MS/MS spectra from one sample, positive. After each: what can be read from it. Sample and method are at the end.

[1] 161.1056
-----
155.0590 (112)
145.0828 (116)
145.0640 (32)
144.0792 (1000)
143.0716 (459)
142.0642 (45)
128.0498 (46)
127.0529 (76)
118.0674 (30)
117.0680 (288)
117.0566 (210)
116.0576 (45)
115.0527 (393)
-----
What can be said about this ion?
C10H13N2+; most likely C10H12N2 as [M+H]+. No structure assigned. Likely class: Indoles and derivatives. Confidence 0.99. RT 1.7 min.
Chance of each structure for C10H12N2 [M+H]+: Tryptamine, NCCc1c[nH]c2ccccc12 (41%) | something else (59%)
Peak formulas, by exact mass: m/z 144.0792 C10H10N+ (NH3 lost) | m/z 143.0716 C10H9N+• | m/z 117.0680 C9H9+ (CH4N2 lost) | m/z 117.0566 C8H7N+• | m/z 115.0527 C9H7+ (CH6N2 lost)

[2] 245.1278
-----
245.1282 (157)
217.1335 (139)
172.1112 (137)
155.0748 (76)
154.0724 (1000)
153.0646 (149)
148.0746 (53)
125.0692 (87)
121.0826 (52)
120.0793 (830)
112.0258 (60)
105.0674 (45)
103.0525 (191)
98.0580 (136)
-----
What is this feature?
The ion is C14H17N2O2+. Likely class: Carboxylic acids and derivatives. Confidence 1.00. RT 4.4 min.
Peak formulas, by exact mass: m/z 245.1282 C14H17N2O2+ (precursor) | m/z 172.1112 C12H14N+ (C2H3NO2 lost) | m/z 154.0724 C7H10N2O2+• | m/z 153.0646 C7H9N2O2+ (C7H8 lost) | m/z 148.0746 C9H10NO+ (C5H7NO lost) | m/z 125.0692 C6H9N2O+ (C8H8O lost) | m/z 120.0793 C8H10N+ (C6H7NO2 lost) | m/z 103.0525 C8H7+ (C6H10N2O2 lost)

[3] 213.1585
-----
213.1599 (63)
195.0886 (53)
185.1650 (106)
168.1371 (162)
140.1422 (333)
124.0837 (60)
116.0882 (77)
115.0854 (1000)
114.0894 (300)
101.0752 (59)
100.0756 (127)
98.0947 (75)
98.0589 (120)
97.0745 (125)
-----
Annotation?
C11H21N2O2+; most likely C11H20N2O2 as [M+H]+. No structure assigned. Likely class: Carboxylic acids and derivatives. Confidence 0.91. RT 4.9 min.
Chance of each structure for C11H20N2O2 [M+H]+: CCCCCC(=O)NC1CCCNC1=O (in silico) (14%) | 3-methyl-N-(2-oxopiperidin-3-yl)pentanamide, CCC(C)CC(=O)NC1CCCNC1=O (5%) | 2-ethyl-N-(2-oxopiperidin-3-yl)butanamide, CCC(CC)C(=O)NC1CCCNC1=O (4%) | 4-methyl-N-(2-oxopiperidin-3-yl)pentanamide, CC(C)CCC(=O)NC1CCCNC1=O (4%) | CC(C)C(C)C(=O)NC1CCCNC1=O (in silico) (3%) | something else (70%)
Peak formulas, by exact mass: m/z 213.1599 C11H21N2O2+ (precursor) | m/z 168.1371 C10H18NO+ (CH3NO lost) | m/z 140.1422 C9H18N+ (C2H3NO2 lost) | m/z 115.0854 C5H11N2O+ (C6H10O lost) | m/z 114.0894 C6H12NO+ (C5H9NO lost) | m/z 100.0756 C5H10NO+ (C6H11NO lost) | m/z 98.0947 C6H12N+ (C5H9NO2 lost) | m/z 98.0589 C5H8NO+ (C6H13NO lost) | m/z 97.0745 C5H9N2+ (C6H12O2 lost)

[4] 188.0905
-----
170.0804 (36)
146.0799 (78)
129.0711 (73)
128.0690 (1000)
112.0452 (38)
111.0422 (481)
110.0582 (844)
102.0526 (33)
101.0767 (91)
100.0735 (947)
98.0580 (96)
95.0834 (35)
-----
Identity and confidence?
The ion is C8H14NO4+. Confidence 1.00. RT 5.4 min.
Peak formulas, by exact mass: m/z 146.0799 C6H12NO3+ (C2H2O lost) | m/z 128.0690 C6H10NO2+ (C2H4O2 lost) | m/z 111.0422 C6H7O2+ (C2H7NO2 lost) | m/z 110.0582 C6H8NO+ (C2H6O3 lost)

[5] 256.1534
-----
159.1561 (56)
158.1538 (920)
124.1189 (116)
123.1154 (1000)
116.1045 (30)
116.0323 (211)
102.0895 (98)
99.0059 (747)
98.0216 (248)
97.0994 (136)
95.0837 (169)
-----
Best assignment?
C13H22NO4+; most likely C13H21NO4 as [M+H]+. No structure assigned. Confidence 0.92. RT 6.5 min.
Peak formulas, by exact mass: m/z 123.1154 C9H15+ (C4H7NO4 lost) | m/z 116.0323 C4H6NO3+ (C9H16O lost) | m/z 102.0895 C5H12NO+ (C8H10O3 lost) | m/z 99.0059 C4H3O3+ (C9H19NO lost) | m/z 97.0994 C7H13+ (C6H9NO4 lost) | m/z 95.0837 C7H11+ (C6H11NO4 lost)

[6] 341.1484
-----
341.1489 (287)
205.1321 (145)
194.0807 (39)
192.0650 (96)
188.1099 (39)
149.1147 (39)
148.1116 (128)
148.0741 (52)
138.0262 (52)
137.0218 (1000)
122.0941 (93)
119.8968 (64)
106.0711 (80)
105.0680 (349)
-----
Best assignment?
C19H21N2O4+; most likely C19H20N2O4 as [M+H]+. No structure assigned. Likely class: Carboxylic acids and derivatives. Confidence 0.92. RT 7.9 min.
Peak formulas, by exact mass: m/z 341.1489 C19H21N2O4+ (precursor) | m/z 205.1321 C12H17N2O+ (C7H4O3 lost) | m/z 148.1116 C10H14N+ (C9H7NO4 lost) | m/z 148.0741 C9H10NO+ (C10H11NO3 lost) | m/z 137.0218 C7H5O3+ | m/z 105.0680 C8H9+

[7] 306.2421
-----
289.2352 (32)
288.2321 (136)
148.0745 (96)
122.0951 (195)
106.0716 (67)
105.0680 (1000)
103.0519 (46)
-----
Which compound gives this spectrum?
The ion is C19H32NO2+. Likely class: Fatty Acyls. Confidence 1.00. RT 9.6 min.
Peak formulas, by exact mass: m/z 148.0745 C9H10NO+ (C10H22O lost) | m/z 122.0951 C8H12N+ (C11H20O2 lost) | m/z 105.0680 C8H9+

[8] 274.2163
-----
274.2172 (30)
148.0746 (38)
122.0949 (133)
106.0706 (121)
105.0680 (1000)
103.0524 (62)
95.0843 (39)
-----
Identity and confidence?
The ion is C18H28NO+. Confidence 1.00. RT 9.9 min.
Chance of each structure for C18H29NO2 [M+H-H2O]+: 3-hydroxydecanoyl phenethylamine, CCCCCCCC(O)CC(=O)NCCc1ccccc1 (in silico) (14%) | 10-hydroxy-N-(2-phenylethyl)decanamide, O=C(CCCCCCCCCO)NCCc1ccccc1 (3%) | something else (83%)
Peak formulas, by exact mass: m/z 122.0949 C8H12N+ (C10H16O lost) | m/z 105.0680 C8H9+ (C10H19NO lost) | m/z 103.0524 C8H7+ (C10H21NO lost)

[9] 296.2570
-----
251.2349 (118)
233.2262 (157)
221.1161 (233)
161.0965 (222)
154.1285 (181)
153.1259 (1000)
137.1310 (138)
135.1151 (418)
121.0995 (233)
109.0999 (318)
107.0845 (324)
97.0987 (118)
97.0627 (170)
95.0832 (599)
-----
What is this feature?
The ion is C18H34NO2+. Confidence 0.96. RT 10.1 min.
Peak formulas, by exact mass: m/z 251.2349 C17H31O+ (CH3NO lost) | m/z 153.1259 C10H17O+ (C8H17NO lost) | m/z 137.1310 C10H17+ (C8H17NO2 lost) | m/z 135.1151 C10H15+ (C8H19NO2 lost) | m/z 121.0995 C9H13+ (C9H21NO2 lost) | m/z 109.0999 C8H13+ (C10H21NO2 lost) | m/z 107.0845 C8H11+ (C10H23NO2 lost)

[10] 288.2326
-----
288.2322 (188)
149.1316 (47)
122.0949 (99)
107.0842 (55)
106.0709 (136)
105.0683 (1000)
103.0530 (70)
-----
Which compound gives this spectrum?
The ion is C19H30NO+. Confidence 1.00. RT 10.8 min.
Peak formulas, by exact mass: m/z 288.2322 C19H30NO+ (precursor) | m/z 149.1316 C11H17+ (C8H13NO lost) | m/z 122.0949 C8H12N+ (C11H18O lost) | m/z 107.0842 C8H11+ (C11H19NO lost) | m/z 105.0683 C8H9+ (C11H21NO lost) | m/z 103.0530 C8H7+ (C11H23NO lost)

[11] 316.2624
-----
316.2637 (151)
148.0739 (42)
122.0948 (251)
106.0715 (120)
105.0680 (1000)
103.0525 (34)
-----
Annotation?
The ion is C21H34NO+. Likely class: Fatty Acyls. Confidence 1.00. RT 11.6 min.
Peak formulas, by exact mass: m/z 316.2637 C21H34NO+ (precursor) | m/z 148.0739 C9H10NO+ (C12H24 lost) | m/z 122.0948 C8H12N+ (C13H22O lost) | m/z 105.0680 C8H9+

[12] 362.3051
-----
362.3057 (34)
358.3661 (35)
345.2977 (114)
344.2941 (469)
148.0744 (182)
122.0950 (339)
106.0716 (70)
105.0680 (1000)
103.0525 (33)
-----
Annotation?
The ion is C23H40NO2+. Likely class: Fatty Acyls. Confidence 1.00. RT 12.0 min.
Peak formulas, by exact mass: m/z 362.3057 C23H40NO2+ (precursor) | m/z 148.0744 C9H10NO+ | m/z 122.0950 C8H12N+ | m/z 105.0680 C8H9+

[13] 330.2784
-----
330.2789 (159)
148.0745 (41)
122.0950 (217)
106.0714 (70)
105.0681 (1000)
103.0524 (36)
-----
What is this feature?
The ion is C22H36NO+. Confidence 1.00. RT 12.0 min.
Peak formulas, by exact mass: m/z 330.2789 C22H36NO+ (precursor) | m/z 148.0745 C9H10NO+ (C13H26 lost) | m/z 122.0950 C8H12N+ | m/z 105.0681 C8H9+

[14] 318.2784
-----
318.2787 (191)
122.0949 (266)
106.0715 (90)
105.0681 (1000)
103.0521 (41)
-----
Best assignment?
The ion is C21H36NO+. Likely class: Fatty Acyls. Confidence 1.00. RT 12.2 min.
Peak formulas, by exact mass: m/z 318.2787 C21H36NO+ (precursor) | m/z 122.0949 C8H12N+ (C13H24O lost) | m/z 105.0681 C8H9+

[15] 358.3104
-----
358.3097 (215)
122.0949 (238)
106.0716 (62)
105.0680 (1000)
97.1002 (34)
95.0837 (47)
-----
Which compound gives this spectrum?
C24H40NO+; most likely C24H39NO as [M+H]+. No structure assigned. Confidence 0.95. RT 12.9 min.
Peak formulas, by exact mass: m/z 358.3097 C24H40NO+ (precursor) | m/z 122.0949 C8H12N+ | m/z 105.0680 C8H9+ | m/z 95.0837 C7H11+

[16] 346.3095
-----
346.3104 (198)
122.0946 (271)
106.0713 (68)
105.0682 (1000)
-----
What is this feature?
C23H40NO+; most likely C23H39NO as [M+H]+. No structure assigned. Likely class: Fatty Acyls. Confidence 1.00. RT 13.1 min.
Chance of each structure for C23H39NO [M+H]+: N-(2-phenylethyl)pentadecanamide, CCCCCCCCCCCCCCC(=O)NCCc1ccccc1 (5%) | something else (95%)
Peak formulas, by exact mass: m/z 346.3104 C23H40NO+ (precursor) | m/z 122.0946 C8H12N+ | m/z 105.0682 C8H9+

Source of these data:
Organism or sample type: Xenorhabdus
Instrument: impact
Preparation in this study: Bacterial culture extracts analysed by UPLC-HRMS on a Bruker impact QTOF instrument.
Project: Xenorhabdus Photorhabdus GoetheUni
Keywords: Xenorhabdus, Photorhabus
MassIVE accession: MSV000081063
